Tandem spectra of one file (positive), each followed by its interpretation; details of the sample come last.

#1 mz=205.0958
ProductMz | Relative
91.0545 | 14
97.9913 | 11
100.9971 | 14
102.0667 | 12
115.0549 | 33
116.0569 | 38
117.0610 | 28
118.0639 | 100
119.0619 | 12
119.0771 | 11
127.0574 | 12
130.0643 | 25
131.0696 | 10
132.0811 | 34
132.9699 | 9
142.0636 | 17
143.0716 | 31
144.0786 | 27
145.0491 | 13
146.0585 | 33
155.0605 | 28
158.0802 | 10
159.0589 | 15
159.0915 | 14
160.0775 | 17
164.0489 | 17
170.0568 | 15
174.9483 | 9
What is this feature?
Formula C11H12N2O2, ion [M+H]+. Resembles Tryptophan (NC(Cc1c[nH]c2ccccc12)C(=O)O) but not peak for peak; possibly an isomer. RT = 1.3 min.
Fragment ions: m/z 159.0915 C10H11N2+; m/z 155.0605 C10H7N2+; m/z 146.0585 C9H8NO+; m/z 143.0716 C10H9N+•; m/z 142.0636 C10H8N+; m/z 132.0811 C9H10N+; m/z 130.0643 C9H8N+; m/z 118.0639 C8H8N+; m/z 115.0549 C9H7+; m/z 91.0545 C7H7+

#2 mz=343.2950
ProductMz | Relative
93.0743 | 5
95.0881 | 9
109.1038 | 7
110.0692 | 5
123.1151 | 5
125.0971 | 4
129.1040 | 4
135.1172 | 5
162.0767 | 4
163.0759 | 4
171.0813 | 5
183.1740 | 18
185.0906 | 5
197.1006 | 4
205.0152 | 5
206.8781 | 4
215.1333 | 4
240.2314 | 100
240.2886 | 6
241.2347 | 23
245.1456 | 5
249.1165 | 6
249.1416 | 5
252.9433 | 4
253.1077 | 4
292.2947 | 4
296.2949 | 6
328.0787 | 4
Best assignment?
Composition C19H39N2O3+; not identified further. RT = 5.4 min.
Fragment ions: m/z 240.2314 C15H30NO+; m/z 183.1740 C12H23O+; m/z 135.1172 C10H15+

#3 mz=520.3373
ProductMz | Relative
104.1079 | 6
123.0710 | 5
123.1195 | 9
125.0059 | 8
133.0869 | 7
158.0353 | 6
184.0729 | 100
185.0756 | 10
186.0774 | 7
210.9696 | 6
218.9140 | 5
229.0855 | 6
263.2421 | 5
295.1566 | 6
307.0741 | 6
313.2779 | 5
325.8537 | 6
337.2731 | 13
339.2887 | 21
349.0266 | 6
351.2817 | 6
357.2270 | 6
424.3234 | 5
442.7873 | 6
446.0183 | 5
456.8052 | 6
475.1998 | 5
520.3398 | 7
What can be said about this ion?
lysophosphatidylcholine; LPC 18:2; C26H50NO7P; [M+H]+. RT = 5.5 min.
Fragment ions: m/z 520.3398 precursor; m/z 339.2887 C21H39O3+; m/z 337.2731 C21H37O3+; m/z 229.0855 C14H13O3+

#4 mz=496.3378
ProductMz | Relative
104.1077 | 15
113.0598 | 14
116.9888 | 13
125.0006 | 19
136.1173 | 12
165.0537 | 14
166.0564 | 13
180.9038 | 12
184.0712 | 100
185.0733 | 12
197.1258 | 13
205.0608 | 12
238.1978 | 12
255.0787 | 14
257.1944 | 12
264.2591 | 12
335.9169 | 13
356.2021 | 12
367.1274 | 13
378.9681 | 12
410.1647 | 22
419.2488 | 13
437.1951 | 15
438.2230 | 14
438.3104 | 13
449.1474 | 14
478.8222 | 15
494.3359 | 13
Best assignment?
LPC 16:0, C24H50NO7P, [M+H]+; lysophosphatidylcholine by its class-specific fragments. RT = 5.6 min.
Fragment ions: m/z 205.0608 C8H14O4P+; m/z 165.0537 C9H9O3+; m/z 113.0598 C6H9O2+; m/z 104.1077 C5H14NO+

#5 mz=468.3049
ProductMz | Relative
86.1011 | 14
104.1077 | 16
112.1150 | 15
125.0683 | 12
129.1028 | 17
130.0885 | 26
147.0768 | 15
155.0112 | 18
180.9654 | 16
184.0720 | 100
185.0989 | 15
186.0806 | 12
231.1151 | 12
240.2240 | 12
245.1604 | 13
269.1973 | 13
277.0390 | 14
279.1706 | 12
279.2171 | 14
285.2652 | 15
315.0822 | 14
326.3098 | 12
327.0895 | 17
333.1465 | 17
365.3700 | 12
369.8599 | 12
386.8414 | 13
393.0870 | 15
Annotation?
LPC 14:0, C22H46NO7P, [M+H]+; lysophosphatidylcholine by its class-specific fragments. RT = 5.7 min.
Fragment ions: m/z 279.1706 C13H28O4P+; m/z 104.1077 C5H14NO+

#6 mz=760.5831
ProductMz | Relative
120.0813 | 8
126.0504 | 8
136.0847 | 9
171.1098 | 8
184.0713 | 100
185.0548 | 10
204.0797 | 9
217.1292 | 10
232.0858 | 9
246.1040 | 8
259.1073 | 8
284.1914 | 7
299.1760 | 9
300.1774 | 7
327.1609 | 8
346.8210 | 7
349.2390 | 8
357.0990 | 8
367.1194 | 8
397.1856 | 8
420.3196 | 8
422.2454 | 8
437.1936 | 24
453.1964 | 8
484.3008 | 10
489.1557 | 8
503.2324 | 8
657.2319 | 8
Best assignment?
Level 3: PC 34:1 | C42H82NO8P | [M+H]+. RT = 6.0 min.
Fragment ions: m/z 484.3008 C22H47NO8P+; m/z 420.3196 C22H47NO4P+; m/z 300.1774 C15H26NO5+; m/z 299.1760 C16H28O3P+; m/z 259.1073 C12H20O4P+; m/z 204.0797 C15H10N+; m/z 120.0813 C8H10N+

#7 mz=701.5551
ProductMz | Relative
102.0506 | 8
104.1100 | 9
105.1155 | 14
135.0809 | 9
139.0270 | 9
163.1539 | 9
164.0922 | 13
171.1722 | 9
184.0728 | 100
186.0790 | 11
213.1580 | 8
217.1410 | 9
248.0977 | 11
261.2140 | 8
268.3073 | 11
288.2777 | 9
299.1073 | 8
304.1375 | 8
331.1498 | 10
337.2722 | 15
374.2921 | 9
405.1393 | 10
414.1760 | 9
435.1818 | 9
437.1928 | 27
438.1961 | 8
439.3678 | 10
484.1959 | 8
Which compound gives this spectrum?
Fragments are those of a sphingomyelin. Mass fits SM 34:2;O2, C39H77N2O6P, as [M+H]+. RT = 6.1 min.
Fragment ions: m/z 337.2722 C21H37O3+; m/z 213.1580 C11H21N2O2+; m/z 139.0270 C2H8N2O3P+; m/z 135.0809 C9H11O+

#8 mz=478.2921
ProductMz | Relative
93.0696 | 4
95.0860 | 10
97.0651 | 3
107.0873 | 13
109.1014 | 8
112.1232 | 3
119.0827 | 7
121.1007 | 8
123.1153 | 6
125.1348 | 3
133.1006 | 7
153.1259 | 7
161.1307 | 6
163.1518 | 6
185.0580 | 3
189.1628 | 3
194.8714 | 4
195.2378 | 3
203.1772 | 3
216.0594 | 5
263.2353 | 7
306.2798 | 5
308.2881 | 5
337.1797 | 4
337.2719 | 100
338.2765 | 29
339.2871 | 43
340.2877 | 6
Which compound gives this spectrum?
LPE 18:2, C23H44NO7P, [M+H]+; lysophosphatidylethanolamine by its class-specific fragments. RT = 6.3 min.
Fragment ions: m/z 339.2871 C21H39O3+; m/z 337.2719 C21H37O3+; m/z 306.2798 C20H36NO+; m/z 263.2353 C18H31O+; m/z 153.1259 C10H17O+; m/z 133.1006 C10H13+; m/z 123.1153 C9H15+; m/z 121.1007 C9H13+; m/z 109.1014 C8H13+; m/z 95.0860 C7H11+

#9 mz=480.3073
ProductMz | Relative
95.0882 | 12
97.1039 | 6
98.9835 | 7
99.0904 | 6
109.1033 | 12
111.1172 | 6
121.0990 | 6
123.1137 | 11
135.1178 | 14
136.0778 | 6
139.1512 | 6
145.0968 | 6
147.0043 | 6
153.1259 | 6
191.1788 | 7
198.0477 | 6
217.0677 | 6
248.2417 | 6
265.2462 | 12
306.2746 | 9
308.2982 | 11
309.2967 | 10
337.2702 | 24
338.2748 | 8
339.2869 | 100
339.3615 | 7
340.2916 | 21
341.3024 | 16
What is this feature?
LPE 18:1, C23H46NO7P, [M+H]+; lysophosphatidylethanolamine by its class-specific fragments. RT = 6.4 min.
Fragment ions: m/z 341.3024 C21H41O3+; m/z 339.2869 C21H39O3+; m/z 337.2702 C21H37O3+; m/z 191.1788 C14H23+; m/z 153.1259 C10H17O+; m/z 147.0043 CH8O6P+; m/z 111.1172 C8H15+; m/z 98.9835 H4O4P+

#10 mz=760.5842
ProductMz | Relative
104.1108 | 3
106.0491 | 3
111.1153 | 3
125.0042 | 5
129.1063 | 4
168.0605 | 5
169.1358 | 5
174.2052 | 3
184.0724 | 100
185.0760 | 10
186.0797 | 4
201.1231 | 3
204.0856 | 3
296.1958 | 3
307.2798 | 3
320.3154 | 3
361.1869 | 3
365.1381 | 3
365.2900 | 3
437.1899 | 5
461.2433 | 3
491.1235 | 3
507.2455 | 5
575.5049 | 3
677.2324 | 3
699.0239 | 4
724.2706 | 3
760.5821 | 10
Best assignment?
phosphatidylcholine; PC 34:1; C42H82NO8P; [M+H]+. RT = 6.4 min

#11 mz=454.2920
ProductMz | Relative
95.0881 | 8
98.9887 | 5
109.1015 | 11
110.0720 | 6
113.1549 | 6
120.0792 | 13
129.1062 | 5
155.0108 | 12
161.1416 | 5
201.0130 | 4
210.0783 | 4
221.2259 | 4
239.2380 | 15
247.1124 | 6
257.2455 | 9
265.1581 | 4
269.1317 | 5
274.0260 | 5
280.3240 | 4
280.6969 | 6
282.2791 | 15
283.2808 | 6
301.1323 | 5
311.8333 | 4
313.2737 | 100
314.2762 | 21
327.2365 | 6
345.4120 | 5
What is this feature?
[M+H]+ of LPE 16:0, C21H44NO7P (rule-based lipid annotation). RT = 6.5 min.
Fragment ions: m/z 313.2737 C19H37O3+; m/z 282.2791 C18H36NO+; m/z 257.2455 C16H33O2+; m/z 221.2259 C16H29+; m/z 155.0108 C3H8O5P+; m/z 120.0792 C8H10N+; m/z 109.1015 C8H13+

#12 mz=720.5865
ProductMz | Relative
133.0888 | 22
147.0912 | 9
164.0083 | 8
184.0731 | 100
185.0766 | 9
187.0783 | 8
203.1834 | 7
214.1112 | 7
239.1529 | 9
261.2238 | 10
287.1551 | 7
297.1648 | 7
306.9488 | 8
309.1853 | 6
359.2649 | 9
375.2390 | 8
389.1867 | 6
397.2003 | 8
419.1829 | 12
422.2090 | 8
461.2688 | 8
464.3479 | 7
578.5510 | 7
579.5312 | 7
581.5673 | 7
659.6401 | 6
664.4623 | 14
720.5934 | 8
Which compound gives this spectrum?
ether phosphatidylcholine; PC O-32:0; C40H82NO7P; [M+H]+. RT = 6.9 min.
Fragment ions: m/z 720.5934 precursor; m/z 579.5312 C37H71O4+; m/z 578.5510 C37H72NO3+; m/z 464.3479 C24H51NO5P+

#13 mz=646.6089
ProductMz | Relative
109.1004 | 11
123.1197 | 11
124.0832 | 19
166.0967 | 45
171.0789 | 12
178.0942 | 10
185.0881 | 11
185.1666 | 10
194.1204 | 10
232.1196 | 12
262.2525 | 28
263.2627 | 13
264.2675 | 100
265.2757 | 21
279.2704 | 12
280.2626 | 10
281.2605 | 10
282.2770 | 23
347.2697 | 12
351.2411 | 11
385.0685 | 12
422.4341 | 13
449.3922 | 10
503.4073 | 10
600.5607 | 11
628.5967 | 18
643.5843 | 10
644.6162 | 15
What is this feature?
Head-group and chain ions give ceramide: Cer 18:1;O2/24:2, C42H79NO3, [M+H]+. RT = 10.5 min.
Fragment ions: m/z 628.5967 C42H78NO2+; m/z 422.4341 C28H56NO+; m/z 282.2770 C18H36NO+; m/z 280.2626 C18H34NO+; m/z 264.2675 C18H34N+; m/z 262.2525 C18H32N+; m/z 171.0789 C12H11O+; m/z 109.1004 C8H13+

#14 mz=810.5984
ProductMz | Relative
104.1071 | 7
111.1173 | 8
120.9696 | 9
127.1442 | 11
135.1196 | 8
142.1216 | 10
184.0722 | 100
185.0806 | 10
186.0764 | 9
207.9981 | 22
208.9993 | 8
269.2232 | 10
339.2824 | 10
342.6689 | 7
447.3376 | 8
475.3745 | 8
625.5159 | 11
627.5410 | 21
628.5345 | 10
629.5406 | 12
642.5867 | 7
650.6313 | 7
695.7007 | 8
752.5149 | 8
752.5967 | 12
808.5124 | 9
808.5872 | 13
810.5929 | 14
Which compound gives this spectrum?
Fragments are those of a phosphatidylcholine. Mass fits PC 38:4, C46H84NO8P, as [M+H]+. RT = 10.8 min.
Fragment ions: m/z 810.5929 precursor; m/z 752.5149 C42H75NO8P+; m/z 475.3745 C30H51O4+; m/z 185.0806 C9H13O4+; m/z 142.1216 C8H16NO+; m/z 111.1173 C8H15+; m/z 104.1071 C5H14NO+

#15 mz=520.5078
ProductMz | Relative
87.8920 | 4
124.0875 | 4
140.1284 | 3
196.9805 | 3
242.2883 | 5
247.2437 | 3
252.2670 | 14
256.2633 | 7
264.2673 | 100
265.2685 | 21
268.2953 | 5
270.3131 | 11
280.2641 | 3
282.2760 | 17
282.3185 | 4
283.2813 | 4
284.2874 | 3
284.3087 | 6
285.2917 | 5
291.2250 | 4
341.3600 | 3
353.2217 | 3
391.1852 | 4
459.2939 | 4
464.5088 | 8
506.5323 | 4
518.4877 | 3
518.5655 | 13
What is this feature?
Level 3: Cer 18:1;O2/16:0 | C34H67NO3 | [M+H-H2O]+. RT = 11.2 min.
Fragment ions: m/z 282.2760 C18H36NO+; m/z 270.3131 C18H40N+; m/z 264.2673 C18H34N+; m/z 256.2633 C16H34NO+; m/z 252.2670 C17H34N+

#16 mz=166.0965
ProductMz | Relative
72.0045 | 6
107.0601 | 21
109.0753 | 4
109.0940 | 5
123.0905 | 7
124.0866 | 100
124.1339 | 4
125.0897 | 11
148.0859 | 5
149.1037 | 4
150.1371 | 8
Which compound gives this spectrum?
C8H12N3O+; most likely C8H11N3O as [M+H]+. No structure assigned. RT = 11.6 min.
Fragment ions: m/z 148.0859 C8H10N3+; m/z 124.0866 C6H10N3+; m/z 123.0905 C7H11N2+; m/z 107.0601 C6H7N2+
Candidates for C8H11N3O [M+H]+, with the chance of each: 0.19 N-(4,6-dimethylpyrimidin-2-yl)acetamide, CC(=O)Nc1nc(C)cc(C)n1; 0.81 none of these

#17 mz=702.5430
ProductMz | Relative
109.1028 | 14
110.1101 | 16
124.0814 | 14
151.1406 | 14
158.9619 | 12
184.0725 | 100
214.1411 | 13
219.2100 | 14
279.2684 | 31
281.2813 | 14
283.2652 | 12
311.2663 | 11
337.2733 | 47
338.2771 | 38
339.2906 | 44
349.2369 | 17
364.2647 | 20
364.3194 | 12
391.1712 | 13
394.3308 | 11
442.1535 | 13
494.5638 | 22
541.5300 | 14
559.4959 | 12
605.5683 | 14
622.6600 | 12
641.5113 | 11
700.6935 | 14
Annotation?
Level 4: C39H77NO7P+. RT = 12.1 min.
Fragment ions: m/z 541.5300 C38H69O+; m/z 494.5638 C34H72N+; m/z 394.3308 C24H44NO3+; m/z 364.3194 C23H42NO2+; m/z 364.2647 C25H34NO+; m/z 349.2369 C21H33O4+; m/z 337.2733 C21H37O3+; m/z 281.2813 C19H37O+; m/z 279.2684 C19H35O+; m/z 219.2100 C16H27+

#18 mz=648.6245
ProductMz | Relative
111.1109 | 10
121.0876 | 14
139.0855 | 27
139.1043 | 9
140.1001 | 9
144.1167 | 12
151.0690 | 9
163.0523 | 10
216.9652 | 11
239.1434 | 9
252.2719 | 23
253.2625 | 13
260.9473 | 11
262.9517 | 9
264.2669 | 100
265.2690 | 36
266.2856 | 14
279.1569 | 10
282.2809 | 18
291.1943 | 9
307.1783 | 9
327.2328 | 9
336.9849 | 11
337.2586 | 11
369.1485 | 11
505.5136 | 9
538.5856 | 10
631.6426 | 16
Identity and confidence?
ceramide; Cer 18:1;O2/24:1; C42H81NO3; [M+H]+. RT = 12.9 min.
Fragment ions: m/z 264.2669 C18H34N+; m/z 121.0876 C8H11N+•

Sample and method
Sample origin: Homo sapiens
Acquired on: maXis
Sample: treatment: uncultured sputum; material: cystic fibrosis sputum; clinical group: cystic fibrosis
Project: WinCF pH Experiment Dec 2015
Tags: Cystic Fibrosis
Repository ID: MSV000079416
